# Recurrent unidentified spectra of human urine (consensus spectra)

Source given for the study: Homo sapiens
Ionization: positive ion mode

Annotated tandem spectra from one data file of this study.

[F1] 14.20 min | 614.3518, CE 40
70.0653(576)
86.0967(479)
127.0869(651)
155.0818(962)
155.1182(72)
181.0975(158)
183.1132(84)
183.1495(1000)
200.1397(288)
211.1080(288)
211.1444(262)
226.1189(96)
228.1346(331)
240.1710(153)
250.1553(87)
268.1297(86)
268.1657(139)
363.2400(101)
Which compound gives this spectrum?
Ion C27H48N7O9+, likely [M+H]+ of C27H47N7O9; structure open. Estimated probability 0.97.
Fragment ions: 70.0653 C4H8N+ | 86.0967 C5H12N+ | 127.0869 C6H11N2O+ | 155.0818 C7H11N2O2+ | 155.1182 C8H15N2O+ | 181.0975 C9H13N2O2+ | 183.1132 C9H15N2O2+ | 183.1495 C10H19N2O+ | 200.1397 C9H18N3O2+ | 211.1080 C10H15N2O3+ | 211.1444 C11H19N2O2+ | 226.1189 C10H16N3O3+ | 228.1346 C10H18N3O3+ | 240.1710 C12H22N3O2+ | 250.1553 C13H20N3O2+ | 268.1297 C12H18N3O4+ | 268.1657 C13H22N3O3+ | 363.2400 C19H31N4O3+

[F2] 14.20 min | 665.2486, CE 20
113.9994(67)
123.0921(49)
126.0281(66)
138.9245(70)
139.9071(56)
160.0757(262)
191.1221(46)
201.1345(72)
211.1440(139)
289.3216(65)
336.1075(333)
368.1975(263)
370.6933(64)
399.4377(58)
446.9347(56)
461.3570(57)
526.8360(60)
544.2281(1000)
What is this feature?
Best formula C32H34F2N8O4S as [M+H]+; not identified further.
Fragment ions: 160.0757 C10H10NO+ | 191.1221 C8H19N2OS+ | 201.1345 C8H17N4O2+ | 211.1440 C11H19N2O2+

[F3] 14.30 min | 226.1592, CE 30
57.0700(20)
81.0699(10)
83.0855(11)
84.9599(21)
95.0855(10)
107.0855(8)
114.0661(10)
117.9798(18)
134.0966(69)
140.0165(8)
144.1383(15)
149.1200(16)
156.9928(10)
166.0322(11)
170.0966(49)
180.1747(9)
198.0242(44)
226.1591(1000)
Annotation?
Ion formula C16H20N+; adduct and structure open. Likely class: Benzene and substituted derivatives. Estimated probability 1.00.
Fragment ions: 57.0700 C4H9+ | 81.0699 C6H9+ | 83.0855 C6H11+ | 95.0855 C7H11+ | 107.0855 C8H11+ | 134.0966 C9H12N+ (C7H8 lost) | 149.1200 C10H15N+• | 170.0966 C12H12N+ (C4H8 lost) | 226.1591 precursor

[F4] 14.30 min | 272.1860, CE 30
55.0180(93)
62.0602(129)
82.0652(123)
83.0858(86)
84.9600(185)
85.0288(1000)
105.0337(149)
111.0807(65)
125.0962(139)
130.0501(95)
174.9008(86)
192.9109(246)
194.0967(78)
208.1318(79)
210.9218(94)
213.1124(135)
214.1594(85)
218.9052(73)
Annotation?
[M+H]+ of CAR 7:1, C14H25NO4 (rule-based lipid annotation).
Fragment ions: 55.0180 C3H3O+ | 62.0602 C2H8NO+ | 82.0652 C5H8N+ | 83.0858 C6H11+ | 85.0288 C4H5O2+ | 105.0337 C7H5O+ | 111.0807 C7H11O+ | 125.0962 C8H13O+ | 130.0501 C5H8NO3+ | 213.1124 C11H17O4+ (C3H9N lost)

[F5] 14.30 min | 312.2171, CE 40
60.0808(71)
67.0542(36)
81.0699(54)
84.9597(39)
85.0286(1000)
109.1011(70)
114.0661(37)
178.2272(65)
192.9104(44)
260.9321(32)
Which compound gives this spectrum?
Ion formula C17H30NO4+; adduct and structure open. Likely class: Fatty Acyls. Estimated probability 1.00.
Fragment ions: 60.0808 C3H10N+ | 81.0699 C6H9+ | 85.0286 C4H5O2+ | 109.1011 C8H13+
